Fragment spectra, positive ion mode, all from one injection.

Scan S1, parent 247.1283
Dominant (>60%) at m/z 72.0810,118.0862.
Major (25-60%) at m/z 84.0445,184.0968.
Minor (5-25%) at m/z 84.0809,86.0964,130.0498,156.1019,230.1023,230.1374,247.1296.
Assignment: The ion is C10H19N2O5+. Class: Carboxylic acids and derivatives. Possibly formed in the source. RT 0.4 min.
Fragment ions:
  247.1296: C10H19N2O5+ precursor
  230.1023: C10H16NO5+ loss of NH3
  184.0968: C9H14NO3+ loss of CH5NO2
  156.1019: C8H14NO2+ loss of C2H5NO3
  130.0498: C5H8NO3+
  118.0862: C5H12NO2+
  86.0964: C5H12N+
  84.0809: C5H10N+
  84.0445: C4H6NO+
  72.0810: C4H10N+

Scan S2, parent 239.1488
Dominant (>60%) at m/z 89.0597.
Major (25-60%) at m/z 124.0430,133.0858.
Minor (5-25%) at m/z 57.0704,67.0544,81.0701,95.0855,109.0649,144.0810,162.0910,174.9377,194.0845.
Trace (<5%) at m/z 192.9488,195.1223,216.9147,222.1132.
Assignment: The ion is C10H23O6+. Possibly formed in the source. RT 0.8 min.
Fragment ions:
  195.1223: C8H19O5+ loss of C2H4O
  133.0858: C6H13O3+
  109.0649: C7H9O+
  95.0855: C7H11+
  89.0597: C4H9O2+
  81.0701: C6H9+
  67.0544: C5H7+
  57.0704: C4H9+

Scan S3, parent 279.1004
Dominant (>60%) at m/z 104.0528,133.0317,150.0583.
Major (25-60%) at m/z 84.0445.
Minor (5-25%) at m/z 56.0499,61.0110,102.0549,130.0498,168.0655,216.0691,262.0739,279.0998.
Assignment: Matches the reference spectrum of gamma-Glutamylmethionine. Formula C10H18N2O5S, ion [M+H]+, structure CSCCC(N=C(O)CCC(N)C(=O)O)C(=O)O. RT 0.5 min.
Fragment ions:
  279.0998: C10H19N2O5S+ precursor
  262.0739: C10H16NO5S+ loss of NH3
  216.0691: C9H14NO3S+ loss of CH5NO2
  168.0655: C8H10NO3+
  150.0583: C5H12NO2S+
  133.0317: C5H9O2S+ from *C(CCSC)C(=O)O
  130.0498: C5H8NO3+
  104.0528: C4H10NS+
  102.0549: C4H8NO2+ from *CCC(N)C(=O)O
  84.0445: C4H6NO+
  61.0110: C2H5S+
  56.0499: C3H6N+

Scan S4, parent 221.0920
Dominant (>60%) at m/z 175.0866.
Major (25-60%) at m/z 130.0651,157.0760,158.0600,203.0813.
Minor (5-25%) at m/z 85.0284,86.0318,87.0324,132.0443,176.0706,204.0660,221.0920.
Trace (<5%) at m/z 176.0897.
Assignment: C11H13N2O3+; most likely C11H12N2O3 as [M+H]+. No structure assigned. RT 0.4 min.
Fragment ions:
  221.0920: C11H13N2O3+ precursor
  204.0660: C11H10NO3+ loss of NH3
  203.0813: C11H11N2O2+ loss of H2O
  176.0706: C10H10NO2+ loss of CH3NO
  175.0866: C10H11N2O+ loss of CH2O2
  158.0600: C10H8NO+ loss of CH5NO2
  157.0760: C10H9N2+ loss of CH2O2 + H2O
  132.0443: C8H6NO+ loss of C3H7NO2
  130.0651: C9H8N+ loss of C2H5NO3
  85.0284: C4H5O2+
Chance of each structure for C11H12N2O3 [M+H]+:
  Oxindolylalanine, NC(CC1C(=O)Nc2ccccc21)C(=O)O: 33%
  O=C(O)C1CC2(O)c3ccccc3NC2N1: 12%
  O=CC1CC2(O)c3ccccc3NC2(O)N1: 5%
  not listed: 50%

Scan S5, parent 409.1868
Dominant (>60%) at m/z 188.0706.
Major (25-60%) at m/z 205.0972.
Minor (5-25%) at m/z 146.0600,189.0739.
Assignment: The ion is C22H25N4O4+. RT 0.8 min.
Fragment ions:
  205.0972: C11H13N2O2+
  188.0706: C11H10NO2+
  146.0600: C9H8NO+
Chance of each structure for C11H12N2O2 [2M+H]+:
  Tryptophan, NC(Cc1c[nH]c2ccccc12)C(=O)O: 30%
  not listed: 70%

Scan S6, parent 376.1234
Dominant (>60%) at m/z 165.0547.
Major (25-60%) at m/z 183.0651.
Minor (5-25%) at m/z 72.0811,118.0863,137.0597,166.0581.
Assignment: C15H22NO10+; most likely C15H18O10 as [M+NH4]+. No structure assigned. Class: Organooxygen compounds. RT 0.6 min.
Fragment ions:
  183.0651: C9H11O4+
  165.0547: C9H9O3+
  137.0597: C8H9O2+
Chance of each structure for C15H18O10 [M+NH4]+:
  O=C(O)CCc1cc(O)cc(OC2OC(C(=O)O)C(O)C(O)C2O)c1: 8%
  O=C(CCc1cc(O)cc(O)c1)OC1OC(C(=O)O)C(O)C(O)C1O (in silico): 3%
  not listed: 89%

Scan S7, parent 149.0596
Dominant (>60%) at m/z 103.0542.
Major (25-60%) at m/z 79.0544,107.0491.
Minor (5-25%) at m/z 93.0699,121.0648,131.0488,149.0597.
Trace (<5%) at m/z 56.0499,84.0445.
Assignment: The ion is C9H9O2+. RT 0.5 min.
Fragment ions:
  149.0597: C9H9O2+ precursor
  131.0488: C9H7O+ loss of H2O
  121.0648: C8H9O+ loss of CO
  107.0491: C7H7O+ loss of C2H2O
  103.0542: C8H7+ loss of CH2O2
  93.0699: C7H9+ loss of C2O2
  79.0544: C6H7+ loss of C3H2O2

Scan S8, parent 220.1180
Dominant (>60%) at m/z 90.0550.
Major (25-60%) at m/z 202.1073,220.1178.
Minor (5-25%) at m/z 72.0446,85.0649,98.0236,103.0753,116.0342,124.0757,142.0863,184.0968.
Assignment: C9H17NO5, seen as [M+H]+. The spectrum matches pantothenic acid, C(CC(=O)O)NC(=O)C(O)C(C)(C)CO (MSI level 2). RT 0.5 min.
Fragment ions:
  220.1178: C9H18NO5+ precursor
  202.1073: C9H16NO4+ loss of H2O
  184.0968: C9H14NO3+ loss of 2 H2O
  142.0863: C7H12NO2+ loss of C2H6O3
  124.0757: C7H10NO+ loss of C2H8O4
  116.0342: C4H6NO3+ from *C(=O)NCCC(=O)O
  103.0753: C5H11O2+ from *C(O)C(C)(C)CO
  98.0236: C4H4NO2+
  90.0550: C3H8NO2+
  85.0649: C5H9O+
  72.0446: C3H6NO+

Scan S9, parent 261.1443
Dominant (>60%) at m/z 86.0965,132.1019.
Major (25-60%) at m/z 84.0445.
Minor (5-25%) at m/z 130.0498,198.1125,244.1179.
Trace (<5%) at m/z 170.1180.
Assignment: [M+H]+ of gamma-Glutamylleucine (C11H20N2O5); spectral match. C(C(C)C)C(NC(=O)CCC(N)C(=O)O)C(=O)O Regioisomers cannot be ruled out by MS2. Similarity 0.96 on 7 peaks. RT 0.8 min.
Fragment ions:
  244.1179: C11H18NO5+ loss of NH3
  198.1125: C10H16NO3+ loss of CH5NO2
  170.1180: C9H16NO2+ loss of C2H5NO3
  132.1019: C6H14NO2+
  130.0498: C5H8NO3+
  86.0965: C5H12N+
  84.0445: C4H6NO+

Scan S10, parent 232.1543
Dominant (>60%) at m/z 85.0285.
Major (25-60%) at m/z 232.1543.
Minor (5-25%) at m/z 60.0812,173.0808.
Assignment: Lipid: CAR 4:0 (C11H21NO4, [M+H]+). RT 0.6 min.
Fragment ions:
  232.1543: C11H22NO4+ precursor
  173.0808: C8H13O4+ loss of C3H9N
  85.0285: C4H5O2+
  60.0812: C3H10N+

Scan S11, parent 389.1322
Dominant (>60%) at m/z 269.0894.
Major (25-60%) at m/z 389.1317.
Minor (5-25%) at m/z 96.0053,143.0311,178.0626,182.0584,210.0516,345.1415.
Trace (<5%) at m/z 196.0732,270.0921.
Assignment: C17H22N2NaO7+; most likely C17H22N2O7 as [M+Na]+. No structure assigned. RT 0.6 min.
Fragment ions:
  389.1317: C17H22N2NaO7+ precursor
  345.1415: C16H22N2NaO5+ loss of CO2
  269.0894: C13H14N2NaO3+
  210.0516: C11H9NNaO2+
  196.0732: C11H11NNaO+
  182.0584: C10H9NNaO+
  178.0626: C11H9NNa+
  143.0311: C4H8NaO4+
  96.0053: C2H3NNaO2+
Chance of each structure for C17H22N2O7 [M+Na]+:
  O=C(O)C1Cc2c([nH]c3ccccc23)C(C(O)C(O)C(O)C(O)CO)N1: 22%
  O=CC(NC(Cc1c[nH]c2ccccc12)C(=O)O)C(O)C(O)C(O)CO (in silico): 14%
  Tryptophan 2-C-mannoside, NC(Cc1c(C2OC(CO)C(O)C(O)C2O)[nH]c2ccccc12)C(=O)O: 7%
  not listed: 57%

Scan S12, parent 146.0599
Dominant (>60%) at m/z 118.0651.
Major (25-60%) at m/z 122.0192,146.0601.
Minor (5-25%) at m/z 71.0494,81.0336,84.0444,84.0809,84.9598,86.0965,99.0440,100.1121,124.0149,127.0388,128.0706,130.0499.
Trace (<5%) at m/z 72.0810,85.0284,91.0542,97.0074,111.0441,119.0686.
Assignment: The ion is C9H8NO+. RT 0.8 min.
Fragment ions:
  146.0601: C9H8NO+ precursor
  118.0651: C8H8N+ loss of CO
  91.0542: C7H7+ loss of C2HNO
  81.0336: C5H5O+ loss of C4H3N

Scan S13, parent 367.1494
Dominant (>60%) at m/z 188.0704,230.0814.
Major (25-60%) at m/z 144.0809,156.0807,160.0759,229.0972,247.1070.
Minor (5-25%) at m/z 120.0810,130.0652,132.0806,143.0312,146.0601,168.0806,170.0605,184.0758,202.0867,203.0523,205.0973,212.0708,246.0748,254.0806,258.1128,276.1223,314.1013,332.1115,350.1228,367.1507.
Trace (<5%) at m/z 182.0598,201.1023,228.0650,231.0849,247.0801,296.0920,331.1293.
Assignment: C17H22N2O7, [M+H]+: 1-beta-D-Glucopyranosyl-L-tryptophan or an isomer (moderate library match). OC(=O)C(N)Cc1cn(C2OC(CO)C(O)C(O)C2O)c2ccccc12. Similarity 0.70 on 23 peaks. RT 0.5 min.
Fragment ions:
  367.1507: C17H23N2O7+ precursor
  332.1115: C17H18NO6+ loss of H2O + NH3
  314.1013: C17H16NO5+ loss of 2 H2O + NH3
  276.1223: C15H18NO4+ loss of C2H5NO3
  258.1128: C15H16NO3+
  230.0814: C13H12NO3+
  229.0972: C13H13N2O2+
  202.0867: C12H12NO2+
  188.0704: C11H10NO2+
  184.0758: C12H10NO+
  182.0598: C12H8NO+
  170.0605: C11H8NO+
  168.0806: C12H10N+
  160.0759: C10H10NO+
  156.0807: C11H10N+
  146.0601: C9H8NO+
  144.0809: C10H10N+
  132.0806: C9H10N+
  130.0652: C9H8N+

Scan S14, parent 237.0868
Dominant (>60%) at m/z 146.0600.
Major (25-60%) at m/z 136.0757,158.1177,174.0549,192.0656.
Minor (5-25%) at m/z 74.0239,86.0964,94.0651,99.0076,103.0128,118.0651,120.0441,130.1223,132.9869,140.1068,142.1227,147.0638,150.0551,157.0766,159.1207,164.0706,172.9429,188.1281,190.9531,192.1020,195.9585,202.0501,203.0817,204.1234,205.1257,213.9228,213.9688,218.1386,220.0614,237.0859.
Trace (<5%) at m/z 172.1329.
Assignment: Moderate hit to Formylkynurenine, O=C(CC(N)C(=O)O)c1ccccc1NC=O; C11H12N2O4 as [M+H]+. The formula is firmer than the structure. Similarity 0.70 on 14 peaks. RT 0.5 min.
Fragment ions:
  237.0859: C11H13N2O4+ precursor
  220.0614: C11H10NO4+ loss of NH3
  202.0501: C11H8NO3+ loss of H2O + NH3
  192.0656: C10H10NO3+ loss of CH3NO
  174.0549: C10H8NO2+ loss of CH5NO2
  164.0706: C9H10NO2+ loss of C2H3NO2
  150.0551: C8H8NO2+ loss of C3H5NO2
  146.0600: C9H8NO+ loss of C2H5NO3
  136.0757: C8H10NO+
  120.0441: C7H6NO+
  118.0651: C8H8N+
  99.0076: C4H3O3+
  94.0651: C6H8N+
  74.0239: C2H4NO2+

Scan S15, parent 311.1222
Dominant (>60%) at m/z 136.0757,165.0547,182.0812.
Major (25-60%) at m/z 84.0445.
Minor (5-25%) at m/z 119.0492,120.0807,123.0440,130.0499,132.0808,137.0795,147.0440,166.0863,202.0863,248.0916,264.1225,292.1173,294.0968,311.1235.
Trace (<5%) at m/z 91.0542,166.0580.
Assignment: Putatively Glutamyltyrosine (C14H18N2O6, [M+H]+): NC(CCC(O)=NC(Cc1ccc(O)cc1)C(=O)O)C(=O)O. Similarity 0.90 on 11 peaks. RT 0.5 min.
Fragment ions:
  311.1235: C14H19N2O6+ precursor
  294.0968: C14H16NO6+ loss of NH3
  248.0916: C13H14NO4+ loss of CH5NO2
  202.0863: C12H12NO2+
  182.0812: C9H12NO3+
  165.0547: C9H9O3+ from *C(Cc1ccc(O)cc1)C(=O)O
  147.0440: C9H7O2+
  136.0757: C8H10NO+ tyrosine immonium
  130.0499: C5H8NO3+
  123.0440: C7H7O2+
  119.0492: C8H7O+
  84.0445: C4H6NO+

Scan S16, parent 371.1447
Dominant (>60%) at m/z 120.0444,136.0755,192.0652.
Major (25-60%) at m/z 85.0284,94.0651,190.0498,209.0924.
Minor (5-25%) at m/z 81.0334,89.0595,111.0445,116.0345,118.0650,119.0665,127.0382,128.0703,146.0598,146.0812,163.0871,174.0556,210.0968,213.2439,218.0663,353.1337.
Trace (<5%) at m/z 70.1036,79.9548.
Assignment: C16H23N2O8+; most likely C16H22N2O8 as [M+H]+. No structure assigned. Class: Organooxygen compounds. RT 0.6 min.
Fragment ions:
  353.1337: C16H21N2O7+ loss of H2O
  218.0663: C8H12NO6+
  209.0924: C10H13N2O3+
  192.0652: C10H10NO3+
  190.0498: C10H8NO3+
  174.0556: C10H8NO2+
  163.0871: C9H11N2O+
  146.0812: C6H12NO3+
  146.0598: C9H8NO+
  136.0755: C8H10NO+
  128.0703: C6H10NO2+
  127.0382: C6H7O3+
  120.0444: C7H6NO+
  118.0650: C8H8N+
  116.0345: C4H6NO3+
  111.0445: C6H7O2+
  94.0651: C6H8N+
  89.0595: C4H9O2+
  85.0284: C4H5O2+
  81.0334: C5H5O+
Chance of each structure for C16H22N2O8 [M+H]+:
  NC(CC(=O)c1ccccc1NC1OC(CO)C(O)C(O)C1O)C(=O)O: 19%
  Nc1ccccc1C(=O)CC(NC1OC(CO)C(O)C(O)C1O)C(=O)O (in silico): 9%
  Nc1ccccc1C(=O)CC(NCC(=O)C(O)C(O)C(O)CO)C(=O)O (in silico): 3%
  not listed: 69%

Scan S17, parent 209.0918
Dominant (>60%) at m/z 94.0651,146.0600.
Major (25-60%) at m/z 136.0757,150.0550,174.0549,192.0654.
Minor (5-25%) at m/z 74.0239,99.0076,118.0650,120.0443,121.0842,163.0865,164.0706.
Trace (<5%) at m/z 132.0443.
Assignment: [M+H]+, C10H12N2O3, Nc1ccccc1C(=O)CC(N)C(=O)O, Kynurenine [level 2]. RT 0.5 min.
Fragment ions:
  192.0654: C10H10NO3+ loss of NH3
  174.0549: C10H8NO2+ loss of H2O + NH3
  164.0706: C9H10NO2+ loss of CH3NO
  163.0865: C9H11N2O+ loss of CH2O2
  150.0550: C8H8NO2+ loss of C2H5NO
  146.0600: C9H8NO+ loss of CH5NO2
  136.0757: C8H10NO+ from *CC(=O)c1ccccc1N
  132.0443: C8H6NO+ loss of C2H7NO2
  120.0443: C7H6NO+ from *C(=O)c1ccccc1N
  118.0650: C8H8N+ loss of C2H5NO3
  99.0076: C4H3O3+
  94.0651: C6H8N+ from *c1ccccc1N
  74.0239: C2H4NO2+

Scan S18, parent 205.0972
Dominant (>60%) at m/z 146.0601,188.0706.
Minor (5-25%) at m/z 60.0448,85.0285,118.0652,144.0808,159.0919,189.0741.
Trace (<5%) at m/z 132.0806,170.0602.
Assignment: [M+H]+ of Tryptophan (C11H12N2O2); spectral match. NC(Cc1c[nH]c2ccccc12)C(=O)O Ambiguous: O=C(O)CNCc1c[nH]c2ccccc12 fits too. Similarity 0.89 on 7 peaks. RT 0.7 min.
Fragment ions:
  188.0706: C11H10NO2+ loss of NH3
  170.0602: C11H8NO+ loss of H2O + NH3
  159.0919: C10H11N2+ loss of CH2O2
  146.0601: C9H8NO+ loss of C2H5NO
  144.0808: C10H10N+ loss of CH3NO2
  132.0806: C9H10N+ loss of C2H3NO2
  118.0652: C8H8N+ loss of C3H5NO2
